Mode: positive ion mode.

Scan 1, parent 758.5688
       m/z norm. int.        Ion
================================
    80.949          3
    99.079          3
   174.964          4
   183.142          3
   184.075        100 C12H10NO+
   185.074         12
   302.969          3
   386.886          4
   438.329          3
   653.091          4
   683.514          3
   725.797          4
-> Lipid: PC 34:2 (C42H80NO8P, [M+H]+). RT 6.6 min.

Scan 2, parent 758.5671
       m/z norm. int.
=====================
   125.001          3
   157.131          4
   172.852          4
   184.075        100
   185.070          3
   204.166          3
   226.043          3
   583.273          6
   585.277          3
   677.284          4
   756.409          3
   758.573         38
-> [M+H]+ of PC 34:2, C42H80NO8P (rule-based lipid annotation). Only the total of carbons and double bonds is known. RT 6.6 min.

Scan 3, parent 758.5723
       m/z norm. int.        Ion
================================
    86.097          3
    90.998          4
   184.074        100 C5H15NO4P+
   185.073          8
   204.086          5 C8H14NO5+
   244.110          3
   247.062          4
   297.132          8
   337.211          3
   513.257          3
   518.177          3
   525.042          4
   683.598          4
   685.648          3
   756.430          6
   758.573         30 C42H81NO8P+ precursor
-> PC 34:2, C42H80NO8P, [M+H]+; phosphatidylcholine by its class-specific fragments. RT 6.7 min.

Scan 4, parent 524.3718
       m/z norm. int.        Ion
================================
    81.032          9
    88.040         11 C3H6NO2+
   106.048         12
   113.848          8
   125.002         13
   155.010         11 C3H8O5P+
   184.050          8
   184.073        100 C5H15NO4P+
   186.080          8
   212.945         10
   244.130          7 C8H23NO5P+
   244.951          8
   260.055         12
   260.954          7
   265.172          7
   267.280          7
   339.289         11 C21H39O3+ (C5H16NO4P lost)
   341.306         52 C21H41O3+ (C5H14NO4P lost)
   344.312          7
   349.300          6
   352.121          6
   421.275          8
   442.295          6 C20H45NO7P+ (C6H10 lost)
   478.966          7
   479.009          7
   508.317         11
   514.354          7
   524.374         52 C26H55NO7P+ precursor
-> Composition C26H55NO7P+; not identified further. Class: Glycerophospholipids. RT 6.8 min.

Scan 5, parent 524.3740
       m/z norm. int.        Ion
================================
    86.097          3
    88.044          3
   104.107         15 C5H14NO+
   125.002         16
   142.939          3
   167.988          4
   181.033          4
   184.074         86 C5H15NO4P+
   185.078          4
   201.121          3
   226.959          3
   249.071          5
   258.113          4
   260.057          4
   313.041          5
   337.099          4
   339.272          3
   341.315         26
   354.304          4
   423.185          3
   432.862          3
   440.111          3
   449.983          4
   451.282          4 C22H44O7P+ (C4H11N lost)
   506.281          4
   506.374          5
   521.453          3
   524.373        100 C26H55NO7P+ precursor
-> Fragments are those of a lysophosphatidylcholine. Mass fits LPC 18:0, C26H54NO7P, as [M+H]+. RT 7.0 min.

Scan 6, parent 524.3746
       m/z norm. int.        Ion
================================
    86.094          3
    88.041          3
    95.086          2
    97.101          2
   104.109         12
   106.050          3
   154.943          2
   155.011          5
   159.158          2
   163.018          2
   166.067          4
   184.075         67 C12H10NO+
   185.080          2
   195.021          2
   258.115          4
   260.247          2
   339.293          4
   341.305         16 C21H41O3+ (C5H14NO4P lost)
   354.313          2
   421.179          2
   421.311          2
   462.778          2
   484.891          2
   506.362          7 C26H53NO6P+ (H2O lost)
   507.371          3
   508.308          5
   509.397          3
   524.375        100 C26H55NO7P+ precursor
-> C26H54NO7P, [M+H]+: LPC 18:0 or an isomer (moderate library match). Branching and the place of the chain on the backbone are not determined. Compound class: lysophosphatidylcholine. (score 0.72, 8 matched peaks). RT 7.0 min.

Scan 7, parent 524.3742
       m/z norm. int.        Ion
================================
    88.041          1
    98.987          1
   104.107         18 C5H14NO+
   106.052          2
   123.124          1
   125.002          7
   163.014          2
   181.028          3
   184.044          2
   184.073         39 C5H15NO4P+
   185.077          4
   258.107          1
   260.065          2
   267.220          1
   339.292          3
   341.310          8
   342.318          3 C24H40N+ (C2H15O7P lost)
   421.281          1
   441.870          2
   446.214          1
   506.341          2
   506.373          3
   507.374          1
   508.299          2
   522.357          2
   524.375        100 C26H55NO7P+ precursor
-> Lipid: LPC 18:0 (C26H54NO7P, [M+H]+). RT 7.0 min.

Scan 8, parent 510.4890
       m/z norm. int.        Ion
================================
   107.963          6
   123.890          4
   140.068          3
   175.953          3
   218.924          7
   224.238          5 C15H30N+
   226.957          4
   236.238         77 C16H30N+
   237.244          5
   247.256          4
   252.273          8
   254.250         11 C16H32NO+
   255.258          5
   256.268          4
   264.219          4
   264.270         77 C18H34N+
   265.272         22
   282.281          9 C18H36NO+
   342.770          6
   349.262          4
   463.471          4
   474.464         16 C32H60NO+ (2 H2O lost)
   475.468          7
   492.383          4
   492.479        100 C32H62NO2+ (H2O lost)
   493.480         36
   494.415          5
   494.479          8
-> [M+H]+ of Cer 32:1;O2, C32H63NO3 (rule-based lipid annotation). Sum composition; the individual chains are not resolved. RT 9.2 min.

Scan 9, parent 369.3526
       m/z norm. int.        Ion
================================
    81.070          4    C6H9+
    83.085          3   C6H11+
    95.085          5   C7H11+
   109.101          7   C8H13+
   119.087          4
   121.101          3   C9H13+
   123.120          3
   133.101          7  C10H13+
   135.117          9  C10H15+
   137.132          3  C10H17+
   145.102          3  C11H13+
   147.118         23  C11H15+
   149.132          6  C11H17+
   161.132         15  C12H17+
   162.132          3
   165.161          3
   175.150          6
   193.195          4 C14H25+ (C13H20 lost)
   201.164          4 C15H21+ (C12H24 lost)
   203.181          4 C15H23+ (C12H22 lost)
   215.182          4
   217.195          3 C16H25+ (C11H20 lost)
   229.195          3 C17H25+ (C10H20 lost)
   233.228          3 C17H29+ (C10H16 lost)
   243.212          3 C18H27+ (C9H18 lost)
   259.242          3 C19H31+ (C8H14 lost)
   273.256          3 C20H33+ (C7H12 lost)
   369.352        100 C27H45+ precursor
-> Composition C27H45+; not identified further. Class: Steroids and steroid derivatives. RT 9.5 min.

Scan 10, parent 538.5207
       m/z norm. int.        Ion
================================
    83.084          6
    90.980          4
   107.968          4
   119.093          5
   128.955          5
   135.116          5  C10H15+
   200.953         13
   226.952         11
   253.280          5
   264.271        100
   265.228          5
   265.273         25
   282.280         35 C18H36NO+
   283.281         11
   336.931         21
   368.993         12
   404.915          7
   449.812          5
   467.989          5
   470.991          6
   492.959          5
   502.499         14 C34H64NO+ (2 H2O lost)
   520.434          8
   520.510         66 C34H66NO2+ (H2O lost)
   521.510         37
   522.518          8
   536.341          5
   536.593          8
-> Head-group and chain ions give ceramide: Cer 18:1;O2/16:0, C34H67NO3, [M+H]+. RT 9.7 min.

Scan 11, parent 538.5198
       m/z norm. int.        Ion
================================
   236.238          3
   252.270         11 C17H34N+
   264.270        100 C18H34N+
   265.273         21
   282.278         20 C18H36NO+
   283.284          4
   490.500          4 C33H64NO+ (CH4O2 lost)
   502.499          8 C34H64NO+ (2 H2O lost)
   503.502          3
   520.511         91 C34H66NO2+ (H2O lost)
   521.512         35
   522.516         10
-> Fragments are those of a ceramide. Mass fits Cer 18:1;O2/16:0, C34H67NO3, as [M+H]+. RT 9.7 min.

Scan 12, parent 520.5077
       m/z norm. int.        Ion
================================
    79.054          5    C6H7+
    90.975          6
   109.100          4
   216.922         24
   218.921         10
   219.939          6
   226.950         11
   249.130          6
   251.934          4
   252.233          4
   252.269         13 C17H34N+
   253.273          4
   264.269        100 C18H34N+
   265.274         26
   267.271          4
   276.229          6
   277.201          5
   282.284         30
   283.283          6
   283.974          5
   377.210          4
   388.848          4
   502.494          6
   518.342          7
   518.381          4
   518.468          4
   518.852          4
   520.510         52 C34H66NO2+ precursor
-> Composition C34H66NO2+; not identified further. Class: Sphingolipids. RT 9.7 min.

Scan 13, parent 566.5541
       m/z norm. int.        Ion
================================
    90.976         17
    95.086          4   C7H11+
   158.962         30
   194.092          5
   226.951        100
   228.963          4
   249.061          4
   264.269         32 C18H34N+
   265.272          6
   282.279         15 C18H36NO+
   294.941         12
   310.316          6
   312.304          5
   340.918          4
   362.922         33
   363.943          8
   395.004          6
   430.915         55
   431.966          5
   432.023          5
   498.896          6
   530.536          7
   548.538         26 C36H70NO2+ (H2O lost)
   549.542          5
   549.584          4
   563.367         13
   563.419          7
   566.562          8
-> Fragments are those of a ceramide. Mass fits Cer 18:1;O2/18:0, C36H71NO3, as [M+H]+. RT 10.4 min.

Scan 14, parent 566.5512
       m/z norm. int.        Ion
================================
    90.976         20
   133.975          6
   151.148          5  C11H19+
   158.966         48
   226.952         73
   227.961          7
   236.241         14
   237.236          8
   252.267          8 C17H34N+
   253.275          7
   264.267        100 C18H34N+
   265.275         32
   282.279         26 C18H36NO+
   283.291          8
   284.287          8
   294.941         10
   310.318         12
   362.927         49
   364.921          8
   380.029          6
   430.917         26
   498.913          6
   530.534          7 C36H68NO+ (2 H2O lost)
   531.530          7
   548.540         51 C36H70NO2+ (H2O lost)
   549.535         38
   563.388          7
   566.559          8
-> Level 3: Cer 18:1;O2/18:0 | C36H71NO3 | [M+H]+. RT 10.4 min.

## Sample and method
Organism or sample type: Homo sapiens
Acquired on: impact
Run details: material: feces; method: C18 reverse phase, ESI positive, Maxis Impact HD; extract: ethanol-water (9:1); time: day 18; clinical group: healthy
Project: Malawi Legume Study
Keywords: Stool, metabolomics
